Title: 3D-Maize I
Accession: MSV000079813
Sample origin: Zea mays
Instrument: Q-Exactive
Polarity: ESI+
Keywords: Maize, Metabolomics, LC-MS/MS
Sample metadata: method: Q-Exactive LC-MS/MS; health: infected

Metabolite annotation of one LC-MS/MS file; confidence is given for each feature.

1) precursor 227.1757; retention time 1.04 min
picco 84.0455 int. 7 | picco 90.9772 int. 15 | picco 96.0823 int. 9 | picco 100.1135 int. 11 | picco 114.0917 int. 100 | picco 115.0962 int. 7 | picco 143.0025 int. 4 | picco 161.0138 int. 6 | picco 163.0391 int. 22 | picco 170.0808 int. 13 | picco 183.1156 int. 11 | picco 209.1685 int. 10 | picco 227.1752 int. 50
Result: Composition C12H23N2O2+; not identified further.
Annotated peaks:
- 84.0455 C4H6NO+ (loss of C8H17NO)
- 114.0917 C6H12NO+ (loss of C6H11NO)
- 227.1752 precursor

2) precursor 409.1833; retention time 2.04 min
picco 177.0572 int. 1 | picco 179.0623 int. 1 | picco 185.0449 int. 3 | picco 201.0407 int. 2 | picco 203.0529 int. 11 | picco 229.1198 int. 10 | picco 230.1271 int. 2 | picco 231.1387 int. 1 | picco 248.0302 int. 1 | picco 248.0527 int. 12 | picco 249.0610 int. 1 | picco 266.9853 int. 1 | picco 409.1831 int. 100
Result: Likely formula C19H30O8 ([M+Na]+, ion C19H30NaO8+).
Annotated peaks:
- 185.0449 C8H9O5+
- 201.0407 C8H9O6+
- 203.0529 C6H12NaO6+
- 229.1198 C13H18NaO2+ (loss of C6H12O6)
- 231.1387 C15H19O2+ (loss of C4H11NaO6)
- 248.0527 C9H12O8+•
- 249.0610 C9H13O8+ (loss of C10H17Na)
- 409.1831 precursor

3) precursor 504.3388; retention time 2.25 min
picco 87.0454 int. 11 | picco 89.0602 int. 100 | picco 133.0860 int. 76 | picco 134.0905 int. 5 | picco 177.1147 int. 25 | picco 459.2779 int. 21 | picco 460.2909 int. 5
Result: Composition C22H50NO11+; not identified further.
Annotated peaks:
- 89.0602 C4H9O2+
- 133.0860 C6H13O3+
- 177.1147 C11H15NO+•

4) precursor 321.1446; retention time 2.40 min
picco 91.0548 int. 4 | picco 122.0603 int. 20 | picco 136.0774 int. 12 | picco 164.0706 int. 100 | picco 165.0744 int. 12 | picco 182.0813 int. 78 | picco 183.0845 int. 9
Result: Composition C16H21N2O5+; not identified further.
Annotated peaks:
- 91.0548 C7H7+
- 122.0603 C7H8NO+ (loss of C9H13NO4)
- 164.0706 C9H10NO2+ (loss of C7H11NO3)
- 182.0813 C9H12NO3+ (loss of C7H9NO2)

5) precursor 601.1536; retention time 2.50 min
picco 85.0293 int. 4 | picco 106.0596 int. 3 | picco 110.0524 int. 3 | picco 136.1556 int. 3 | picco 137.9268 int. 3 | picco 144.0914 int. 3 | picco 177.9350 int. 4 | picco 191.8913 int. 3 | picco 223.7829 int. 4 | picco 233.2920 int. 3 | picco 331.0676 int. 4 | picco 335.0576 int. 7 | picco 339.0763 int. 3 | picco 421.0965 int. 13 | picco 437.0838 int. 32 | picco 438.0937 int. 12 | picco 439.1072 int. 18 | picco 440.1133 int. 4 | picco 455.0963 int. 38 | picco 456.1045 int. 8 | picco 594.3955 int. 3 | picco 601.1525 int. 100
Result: Vitexin-2''-O-rhamnoside, CC1OC(OC2C(c3c(O)cc(O)c4c(=O)cc(-c5ccc(O)cc5)oc34)OC(CO)C(O)C2O)C(O)C(O)C1O or a close isomer (C27H30O14, [M+Na]+).
Possible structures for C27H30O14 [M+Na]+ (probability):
- 31% Vitexin-2''-O-rhamnoside, CC1OC(OC2C(c3c(O)cc(O)c4c(=O)cc(-c5ccc(O)cc5)oc34)OC(CO)C(O)C2O)C(O)C(O)C1O
- 7% isovitexin 2''-O-rhamnoside, CC1OC(OC2C(c3c(O)cc4oc(-c5ccc(O)cc5)cc(=O)c4c3O)OC(CO)C(O)C2O)C(O)C(O)C1O
- 3% CC1OC(OC2C(O)C(CO)OC(c3c(O)cc4oc(-c5ccc(O)cc5)cc(=O)c4c3O)C2O)C(O)C(O)C1O
- 59% not listed
Annotated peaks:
- 85.0293 C4H5O2+
- 331.0676 C13H15O10+
- 335.0576 C19H11O6+
- 339.0763 C8H19O14+
- 421.0965 C14H22NaO13+ (loss of C13H8O)
- 437.0838 C21H18NaO9+ (loss of C6H12O5)
- 438.0937 C21H19NaO9+•
- 455.0963 C21H20NaO10+ (loss of C6H10O4)
- 601.1525 precursor

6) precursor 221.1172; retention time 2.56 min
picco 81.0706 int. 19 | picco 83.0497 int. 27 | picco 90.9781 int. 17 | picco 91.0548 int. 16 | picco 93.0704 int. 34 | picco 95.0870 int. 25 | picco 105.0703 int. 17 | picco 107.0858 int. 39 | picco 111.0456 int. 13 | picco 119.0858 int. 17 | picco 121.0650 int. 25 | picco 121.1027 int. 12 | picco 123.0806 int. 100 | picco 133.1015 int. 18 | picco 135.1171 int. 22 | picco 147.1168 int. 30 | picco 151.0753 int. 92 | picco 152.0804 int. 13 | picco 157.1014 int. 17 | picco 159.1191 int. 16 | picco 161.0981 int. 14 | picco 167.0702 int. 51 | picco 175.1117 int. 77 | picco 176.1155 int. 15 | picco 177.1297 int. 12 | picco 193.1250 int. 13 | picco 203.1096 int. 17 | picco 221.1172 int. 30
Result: Composition C13H17O3+; not identified further.
Annotated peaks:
- 81.0706 C6H9+ (loss of C7H8O3)
- 83.0497 C5H7O+ (loss of C8H10O2)
- 91.0548 C7H7+ (loss of C6H10O3)
- 93.0704 C7H9+ (loss of C6H8O3)
- 105.0703 C8H9+ (loss of C5H8O3)
- 107.0858 C8H11+ (loss of C5H6O3)
- 119.0858 C9H11+ (loss of C4H6O3)
- 121.0650 C8H9O+ (loss of C5H8O2)
- 123.0806 C8H11O+ (loss of C5H6O2)
- 133.1015 C10H13+ (loss of C3H4O3)
- 135.1171 C10H15+ (loss of C3H2O3)
- 147.1168 C11H15+ (loss of C2H2O3)
- 151.0753 C9H11O2+ (loss of C4H6O)
- 157.1014 C12H13+ (loss of CH2O2 + H2O)
- 167.0702 C9H11O3+ (loss of C4H6)
- 175.1117 C12H15O+ (loss of CH2O2)
- 221.1172 precursor

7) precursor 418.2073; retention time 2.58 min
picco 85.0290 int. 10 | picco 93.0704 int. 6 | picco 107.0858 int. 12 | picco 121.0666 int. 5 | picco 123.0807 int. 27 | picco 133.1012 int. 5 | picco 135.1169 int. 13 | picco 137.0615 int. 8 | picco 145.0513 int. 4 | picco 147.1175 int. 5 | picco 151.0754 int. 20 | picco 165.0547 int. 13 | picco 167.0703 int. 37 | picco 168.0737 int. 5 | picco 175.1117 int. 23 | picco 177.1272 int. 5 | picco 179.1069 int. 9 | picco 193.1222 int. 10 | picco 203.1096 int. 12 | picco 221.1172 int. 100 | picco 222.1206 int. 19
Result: Likely formula C19H28O9 ([M+NH4]+, ion C19H32NO9+).
Annotated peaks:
- 85.0290 C4H5O2+
- 93.0704 C7H9+
- 107.0858 C8H11+
- 123.0807 C8H11O+
- 133.1012 C10H13+
- 135.1169 C10H15+
- 147.1175 C11H15+
- 151.0754 C9H11O2+
- 165.0547 C9H9O3+
- 167.0703 C9H11O3+
- 175.1117 C12H15O+
- 177.1272 C12H17O+
- 179.1069 C11H15O2+
- 193.1222 C12H17O2+
- 221.1172 C13H17O3+ (loss of C6H15NO6)

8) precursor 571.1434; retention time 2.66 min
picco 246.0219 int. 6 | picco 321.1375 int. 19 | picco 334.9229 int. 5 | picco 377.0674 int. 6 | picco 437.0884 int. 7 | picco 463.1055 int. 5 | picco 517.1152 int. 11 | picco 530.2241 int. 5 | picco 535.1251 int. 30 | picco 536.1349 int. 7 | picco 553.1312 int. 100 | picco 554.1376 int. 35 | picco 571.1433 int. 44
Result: Likely formula C26H28O13 ([M+Na]+, ion C26H28NaO13+). This ion alone may not settle the call.
Annotated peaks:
- 437.0884 C23H17O9+ (loss of C3H11NaO4)
- 463.1055 C25H19O9+ (loss of CH9NaO4)
- 553.1312 C26H26NaO12+ (loss of H2O)
- 571.1433 precursor

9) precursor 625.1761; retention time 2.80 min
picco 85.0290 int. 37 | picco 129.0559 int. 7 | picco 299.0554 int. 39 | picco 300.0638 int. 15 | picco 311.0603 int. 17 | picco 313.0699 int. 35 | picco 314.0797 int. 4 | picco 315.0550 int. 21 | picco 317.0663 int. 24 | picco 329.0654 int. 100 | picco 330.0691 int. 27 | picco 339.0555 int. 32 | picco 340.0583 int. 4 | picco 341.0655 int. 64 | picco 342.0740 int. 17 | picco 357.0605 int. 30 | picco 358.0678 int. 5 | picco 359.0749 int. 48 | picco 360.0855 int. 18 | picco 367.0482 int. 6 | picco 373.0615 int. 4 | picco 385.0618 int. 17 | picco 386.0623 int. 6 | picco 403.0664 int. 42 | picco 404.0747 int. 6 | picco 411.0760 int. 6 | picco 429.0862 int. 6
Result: Composition C28H33O16+; not identified further. Likely class: Flavonoids.
Annotated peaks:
- 85.0290 C4H5O2+
- 129.0559 C6H9O3+
- 299.0554 C16H11O6+
- 300.0638 C16H12O6+•
- 311.0603 C10H15O11+
- 317.0663 C16H13O7+
- 329.0654 C17H13O7+
- 339.0555 C11H15O12+
- 341.0655 C18H13O7+
- 342.0740 C18H14O7+•
- 357.0605 C18H13O8+
- 360.0855 C18H16O8+•
- 373.0615 C11H17O14+
- 385.0618 C12H17O14+
- 403.0664 C19H15O10+

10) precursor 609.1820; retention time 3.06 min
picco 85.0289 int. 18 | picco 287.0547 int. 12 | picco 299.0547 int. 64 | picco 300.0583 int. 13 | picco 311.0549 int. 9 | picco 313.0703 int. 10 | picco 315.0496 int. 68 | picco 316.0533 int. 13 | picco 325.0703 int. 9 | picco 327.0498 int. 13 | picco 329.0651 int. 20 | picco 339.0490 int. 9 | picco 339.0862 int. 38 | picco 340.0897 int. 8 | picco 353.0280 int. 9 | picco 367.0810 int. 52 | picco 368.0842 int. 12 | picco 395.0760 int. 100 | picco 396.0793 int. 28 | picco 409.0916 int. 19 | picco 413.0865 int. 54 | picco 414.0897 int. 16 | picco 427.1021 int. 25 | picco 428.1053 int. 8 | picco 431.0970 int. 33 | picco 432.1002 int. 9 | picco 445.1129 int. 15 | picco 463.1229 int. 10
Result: Tentative: Diosmin (C28H32O15, [M+H]+), COc1ccc(-c2cc(=O)c3c(O)cc(OC4OC(COC5OC(C)C(O)C(O)C5O)C(O)C(O)C4O)cc3o2)cc1O, or a close isomer.
Annotated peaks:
- 287.0547 C15H11O6+
- 329.0651 C17H13O7+
- 339.0862 C19H15O6+
- 367.0810 C20H15O7+
- 413.0865 C21H17O9+ (loss of C7H16O6)
- 431.0970 C21H19O10+ (loss of C7H14O5)
- 445.1129 C22H21O10+ (loss of C6H12O5)
- 463.1229 C22H23O11+ (loss of C6H10O4)

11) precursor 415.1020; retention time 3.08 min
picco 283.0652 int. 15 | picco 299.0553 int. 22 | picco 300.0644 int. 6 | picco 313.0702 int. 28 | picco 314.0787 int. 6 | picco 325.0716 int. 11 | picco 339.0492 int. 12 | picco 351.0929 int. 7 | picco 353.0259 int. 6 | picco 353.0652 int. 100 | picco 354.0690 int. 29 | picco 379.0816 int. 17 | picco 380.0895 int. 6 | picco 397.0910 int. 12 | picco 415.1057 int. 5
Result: Composition C21H19O9+; not identified further. May be an in-source fragment.
Annotated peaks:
- 299.0553 C16H11O6+ (loss of C5H8O3)
- 313.0702 C17H13O6+ (loss of C4H6O3)
- 325.0716 C18H13O6+ (loss of C3H6O3)
- 339.0492 C18H11O7+ (loss of C3H8O2)
- 353.0652 C19H13O7+ (loss of C2H6O2)
- 379.0816 C21H15O7+ (loss of 2 H2O)
- 397.0910 C21H17O8+ (loss of H2O)
- 415.1057 precursor

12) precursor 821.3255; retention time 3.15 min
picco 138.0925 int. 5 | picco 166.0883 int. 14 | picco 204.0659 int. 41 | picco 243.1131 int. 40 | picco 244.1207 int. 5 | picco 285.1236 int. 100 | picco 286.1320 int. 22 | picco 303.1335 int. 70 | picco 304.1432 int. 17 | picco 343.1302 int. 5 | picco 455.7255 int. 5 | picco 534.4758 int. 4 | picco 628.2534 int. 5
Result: Likely formula C41H48N4O14 ([M+H]+, ion C41H49N4O14+).
Possible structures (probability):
- 10% COC(=O)C1C(=O)c2c([nH]c(Cc3[nH]c(C=O)c(C)c3CCOC3OC(CO)C(O)C(O)C3O)c2C)C1c1[nH]c(C=C2NC(=O)C(C3CO3)=C2C)c(C)c1CCC(=O)O as [M+H]+ (in silico)
- 4% Ep-PxB-2, COC(=O)C1C(=O)c2c([nH]c(Cc3[nH]c(C=O)c(C)c3CCOC3OC(CO)C(O)C(O)C3O)c2C)C1c1[nH]c(C=C2NC(=O)C(C(O)CO)=C2C)c(C)c1CCC(=O)O as [M+H-H2O]+
- 3% COC(=O)C1C(=O)c2c([nH]c(Cc3[nH]c(C=O)c(C)c3CCOC3OC(CO)C=C(O)C3O)c2C)C1c1[nH]c(C=C2NC(=O)C(C(O)CO)=C2C)c(C)c1CCC(=O)O as [M+H]+ (in silico)
- 83% not listed
Annotated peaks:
- 138.0925 C8H12NO+
- 204.0659 C11H10NO3+
- 243.1131 C14H15N2O2+
- 285.1236 C16H17N2O3+
- 286.1320 C16H18N2O3+•
- 303.1335 C16H19N2O4+
- 304.1432 C16H20N2O4+•
- 343.1302 C18H19N2O5+

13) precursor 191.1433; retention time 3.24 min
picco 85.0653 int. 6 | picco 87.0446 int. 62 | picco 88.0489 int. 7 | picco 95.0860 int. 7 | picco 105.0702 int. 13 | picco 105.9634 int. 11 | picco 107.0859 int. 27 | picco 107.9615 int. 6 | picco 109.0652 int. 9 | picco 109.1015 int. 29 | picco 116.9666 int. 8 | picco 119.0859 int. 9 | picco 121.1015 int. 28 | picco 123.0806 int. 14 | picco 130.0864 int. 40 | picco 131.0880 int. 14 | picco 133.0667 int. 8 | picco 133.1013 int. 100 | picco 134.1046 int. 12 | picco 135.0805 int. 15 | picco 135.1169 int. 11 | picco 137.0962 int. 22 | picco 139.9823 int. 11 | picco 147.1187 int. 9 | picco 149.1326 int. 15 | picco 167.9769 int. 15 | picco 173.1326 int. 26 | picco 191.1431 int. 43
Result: Composition C13H19O+; not identified further.
Possible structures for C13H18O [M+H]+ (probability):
- 32% 4-(2,6,6-trimethylcyclohex-2-en-1-ylidene)but-3-en-2-one, CC(=O)C=C=C1C(C)=CCCC1(C)C
- 7% 4-[(E)-but-2-enylidene]-3,5,5-trimethylcyclohex-2-en-1-one, CC=CC=C1C(C)=CC(=O)CC1(C)C
- 61% not listed
Annotated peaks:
- 85.0653 C5H9O+ (loss of C8H10)
- 95.0860 C7H11+ (loss of C6H8O)
- 105.0702 C8H9+ (loss of C5H10O)
- 107.0859 C8H11+ (loss of C5H8O)
- 109.0652 C7H9O+ (loss of C6H10)
- 109.1015 C8H13+ (loss of C5H6O)
- 119.0859 C9H11+ (loss of C4H8O)
- 121.1015 C9H13+ (loss of C4H6O)
- 123.0806 C8H11O+ (loss of C5H8)
- 133.1013 C10H13+ (loss of C3H6O)
- 135.0805 C9H11O+ (loss of C4H8)
- 135.1169 C10H15+ (loss of C3H4O)
- 137.0962 C9H13O+ (loss of C4H6)
- 149.1326 C11H17+ (loss of C2H2O)
- 173.1326 C13H17+ (loss of H2O)
- 191.1431 precursor

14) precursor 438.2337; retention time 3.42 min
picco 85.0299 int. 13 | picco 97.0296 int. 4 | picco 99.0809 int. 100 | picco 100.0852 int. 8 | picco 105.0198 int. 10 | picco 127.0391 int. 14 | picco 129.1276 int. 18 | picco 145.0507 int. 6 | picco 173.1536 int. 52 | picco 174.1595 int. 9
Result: Likely formula C19H32O10 ([M+NH4]+, ion C19H36NO10+).
Annotated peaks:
- 97.0296 C5H5O2+
- 99.0809 C6H11O+
- 127.0391 C6H7O3+
- 129.1276 C8H17O+
- 145.0507 C6H9O4+
- 173.1536 C10H21O2+

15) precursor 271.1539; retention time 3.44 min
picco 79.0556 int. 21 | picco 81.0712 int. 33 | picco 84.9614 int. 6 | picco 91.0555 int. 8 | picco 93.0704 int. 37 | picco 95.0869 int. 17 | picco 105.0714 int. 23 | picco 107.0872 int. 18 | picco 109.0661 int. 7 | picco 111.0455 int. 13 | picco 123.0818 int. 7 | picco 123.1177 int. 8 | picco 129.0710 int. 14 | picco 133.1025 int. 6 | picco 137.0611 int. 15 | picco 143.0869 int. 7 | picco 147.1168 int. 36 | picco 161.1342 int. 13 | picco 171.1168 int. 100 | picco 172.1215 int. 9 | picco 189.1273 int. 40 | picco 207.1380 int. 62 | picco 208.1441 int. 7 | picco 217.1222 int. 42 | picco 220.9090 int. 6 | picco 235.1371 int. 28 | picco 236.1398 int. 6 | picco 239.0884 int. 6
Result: Likely formula C14H22O5 ([M+H]+, ion C14H23O5+).
Annotated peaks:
- 91.0555 C7H7+ (loss of C7H16O5)
- 93.0704 C7H9+ (loss of C7H14O5)
- 109.0661 C7H9O+ (loss of C7H14O4)
- 123.1177 C9H15+ (loss of C5H8O5)
- 129.0710 C10H9+ (loss of C4H14O5)
- 133.1025 C10H13+ (loss of C4H10O5)
- 137.0611 C8H9O2+ (loss of C6H14O3)
- 143.0869 C11H11+ (loss of C3H12O5)
- 147.1168 C11H15+ (loss of C3H8O5)
- 171.1168 C13H15+ (loss of CH8O5)
- 189.1273 C13H17O+ (loss of CH6O4)
- 207.1380 C13H19O2+ (loss of CH2O2 + H2O)
- 217.1222 C14H17O2+ (loss of 3 H2O)

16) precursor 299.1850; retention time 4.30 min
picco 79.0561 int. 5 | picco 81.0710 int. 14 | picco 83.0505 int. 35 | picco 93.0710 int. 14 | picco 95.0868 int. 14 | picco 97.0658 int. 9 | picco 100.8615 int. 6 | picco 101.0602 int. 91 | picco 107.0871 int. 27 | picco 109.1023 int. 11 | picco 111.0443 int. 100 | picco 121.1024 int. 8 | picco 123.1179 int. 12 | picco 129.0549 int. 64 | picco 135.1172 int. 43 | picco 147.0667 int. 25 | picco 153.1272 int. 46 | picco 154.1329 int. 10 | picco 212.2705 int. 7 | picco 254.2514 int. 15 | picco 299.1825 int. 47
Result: Composition C16H27O5+; not identified further.
Annotated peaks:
- 81.0710 C6H9+
- 93.0710 C7H9+
- 95.0868 C7H11+
- 97.0658 C6H9O+
- 101.0602 C5H9O2+ (loss of C11H18O3)
- 109.1023 C8H13+ (loss of C8H14O5)
- 111.0443 C6H7O2+ (loss of C10H20O3)
- 121.1024 C9H13+ (loss of C7H14O5)
- 123.1179 C9H15+ (loss of C7H12O5)
- 129.0549 C6H9O3+ (loss of C10H18O2)
- 135.1172 C10H15+ (loss of C6H12O5)
- 153.1272 C10H17O+ (loss of C6H10O4)

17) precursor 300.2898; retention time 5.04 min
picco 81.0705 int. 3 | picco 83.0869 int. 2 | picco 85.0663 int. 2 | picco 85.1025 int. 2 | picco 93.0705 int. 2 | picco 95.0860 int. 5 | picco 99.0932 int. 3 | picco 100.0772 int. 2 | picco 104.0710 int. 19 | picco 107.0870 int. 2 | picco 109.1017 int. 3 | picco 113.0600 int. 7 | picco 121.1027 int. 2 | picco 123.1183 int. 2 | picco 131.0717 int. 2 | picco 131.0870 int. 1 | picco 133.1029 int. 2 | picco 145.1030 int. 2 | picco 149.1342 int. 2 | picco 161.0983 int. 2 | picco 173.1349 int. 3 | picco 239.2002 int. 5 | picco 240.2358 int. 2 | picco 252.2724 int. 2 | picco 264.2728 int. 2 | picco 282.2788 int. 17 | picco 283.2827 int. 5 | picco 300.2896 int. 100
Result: Composition C18H38NO2+; not identified further.
Annotated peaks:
- 81.0705 C6H9+
- 93.0705 C7H9+
- 95.0860 C7H11+
- 104.0710 C4H10NO2+ (loss of C14H28)
- 109.1017 C8H13+ (loss of C10H25NO2)
- 113.0600 C6H9O2+ (loss of C12H29N)
- 282.2788 C18H36NO+ (loss of H2O)
- 300.2896 precursor

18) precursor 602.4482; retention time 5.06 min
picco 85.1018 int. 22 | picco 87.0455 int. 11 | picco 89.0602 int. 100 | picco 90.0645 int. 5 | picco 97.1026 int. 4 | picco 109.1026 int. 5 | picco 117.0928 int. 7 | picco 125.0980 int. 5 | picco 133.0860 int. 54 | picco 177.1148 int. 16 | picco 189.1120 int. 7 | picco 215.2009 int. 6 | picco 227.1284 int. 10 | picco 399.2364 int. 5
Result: Likely formula C29H60O11 ([M+NH4]+, ion C29H64NO11+). Likely class: Organooxygen compounds.
Possible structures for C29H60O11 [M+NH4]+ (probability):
- 49% CCCCCCCCCOCCOCCOCCOCCOCCOCCOCCOCCOCCOCCO
- 51% not listed
Annotated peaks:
- 85.1018 C6H13+
- 89.0602 C4H9O2+
- 133.0860 C6H13O3+
- 177.1148 C11H15NO+•
- 189.1120 C9H17O4+
- 215.2009 C13H27O2+
- 227.1284 C12H19O4+

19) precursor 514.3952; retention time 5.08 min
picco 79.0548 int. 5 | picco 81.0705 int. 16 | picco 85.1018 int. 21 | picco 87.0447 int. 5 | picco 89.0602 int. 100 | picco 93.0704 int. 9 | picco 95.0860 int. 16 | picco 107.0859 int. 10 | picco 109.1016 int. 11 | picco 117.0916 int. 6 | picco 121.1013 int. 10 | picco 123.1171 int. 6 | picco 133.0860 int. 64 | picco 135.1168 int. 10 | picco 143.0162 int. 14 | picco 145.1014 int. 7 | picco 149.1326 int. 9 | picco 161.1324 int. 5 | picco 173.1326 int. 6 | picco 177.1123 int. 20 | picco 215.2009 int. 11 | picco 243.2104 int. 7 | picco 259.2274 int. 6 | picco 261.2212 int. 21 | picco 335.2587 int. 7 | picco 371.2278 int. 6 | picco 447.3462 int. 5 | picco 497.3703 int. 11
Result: Likely formula C25H52O9 ([M+NH4]+, ion C25H56NO9+). Likely class: Organooxygen compounds.
Possible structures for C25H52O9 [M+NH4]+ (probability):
- 26% CCCCCCCCCOCCOCCOCCOCCOCCOCCOCCOCCO
- 74% not listed
Annotated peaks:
- 79.0548 C6H7+
- 81.0705 C6H9+
- 85.1018 C6H13+
- 87.0447 C4H7O2+
- 89.0602 C4H9O2+
- 93.0704 C7H9+
- 95.0860 C7H11+
- 107.0859 C8H11+
- 109.1016 C8H13+
- 117.0916 C6H13O2+
- 121.1013 C9H13+
- 123.1171 C9H15+
- 133.0860 C6H13O3+
- 135.1168 C10H15+
- 145.1014 C11H13+
- 149.1326 C11H17+
- 161.1324 C12H17+
- 173.1326 C13H17+
- 177.1123 C8H17O4+
- 215.2009 C13H27O2+
- 243.2104 C18H27+
- 259.2274 C15H31O3+
- 261.2212 C18H29O+
- 371.2278 C16H35O9+ (loss of C9H21N)
- 497.3703 C25H53O9+ (loss of NH3)

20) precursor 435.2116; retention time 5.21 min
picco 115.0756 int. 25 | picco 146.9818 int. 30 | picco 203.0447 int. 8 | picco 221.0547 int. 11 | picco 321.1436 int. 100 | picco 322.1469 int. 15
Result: Likely formula C18H37O8P ([M+Na]+, ion C18H37NaO8P+).
Possible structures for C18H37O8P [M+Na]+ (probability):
- 11% bis(2-butoxyethyl) 2-(4-oxobutoxy)ethyl phosphate, CCCCOCCOP(=O)(OCCOCCCC)OCCOCCCC=O
- 8% CCCCOCCOP(=O)(OCCOCCCC)OCCOC(=O)CCC (in silico)
- 3% CCCCOCCOP(=O)(OCCOCCCC)OCCOC(=O)C(C)C (in silico)
- 78% not listed
Annotated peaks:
- 115.0756 C6H11O2+
- 146.9818 C2H5NaO4P+
- 203.0447 C6H13NaO4P+
- 221.0547 C6H15NaO5P+
- 321.1436 C12H27NaO6P+ (loss of C6H10O2)

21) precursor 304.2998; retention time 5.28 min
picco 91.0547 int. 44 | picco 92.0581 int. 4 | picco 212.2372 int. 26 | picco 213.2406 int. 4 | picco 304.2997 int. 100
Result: Composition C21H38N+; not identified further.
Annotated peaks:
- 91.0547 C7H7+
- 212.2372 C14H30N+ (loss of C7H8)
- 304.2997 precursor

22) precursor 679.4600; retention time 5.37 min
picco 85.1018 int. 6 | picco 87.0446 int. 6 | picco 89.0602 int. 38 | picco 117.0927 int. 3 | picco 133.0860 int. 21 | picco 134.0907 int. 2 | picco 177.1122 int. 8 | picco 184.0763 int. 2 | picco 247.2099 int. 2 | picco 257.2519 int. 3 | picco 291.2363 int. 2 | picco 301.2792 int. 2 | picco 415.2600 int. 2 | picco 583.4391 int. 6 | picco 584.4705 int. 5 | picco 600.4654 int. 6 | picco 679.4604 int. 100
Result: Likely formula C33H68O12 ([M+Na]+, ion C33H68NaO12+). This ion alone may not settle the call.
Annotated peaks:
- 85.1018 C6H13+
- 87.0446 C4H7O2+
- 89.0602 C4H9O2+
- 133.0860 C6H13O3+
- 177.1122 C8H17O4+
- 679.4604 precursor
